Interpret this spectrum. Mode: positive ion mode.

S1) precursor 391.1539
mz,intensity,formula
79.0549,2,
107.0496,87,C7H7O+
121.0651,3,
149.0237,3,
165.0705,2,
179.0862,2,
195.0805,3,
196.0889,2,
207.0812,3,
209.0961,3,
211.0759,2,
223.0757,3,
224.0832,5,
225.0902,4,
235.0755,2,
237.0920,3,
239.1073,2,
240.0785,2,
251.0712,2,
252.0780,8,
253.0856,4,
254.0941,4,
255.1007,5,
267.1013,4,
282.0883,4,
283.0950,5,
284.1046,2,
285.1160,3,
311.1068,2,
328.1093,2,
329.1176,3,
359.1270,2,
373.1451,2,
391.1541,100,C24H23O5+ (precursor)
Interpretation: Ion formula C24H23O5+; adduct and structure open. Confidence 0.95. Energy setting: 27.5.

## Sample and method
Organism listed for the study: Arundina graminifolia
MS platform: Q Exactive
Title: Reference metabolome of Arundina graminifolia, several tissues, redundant spectra removed
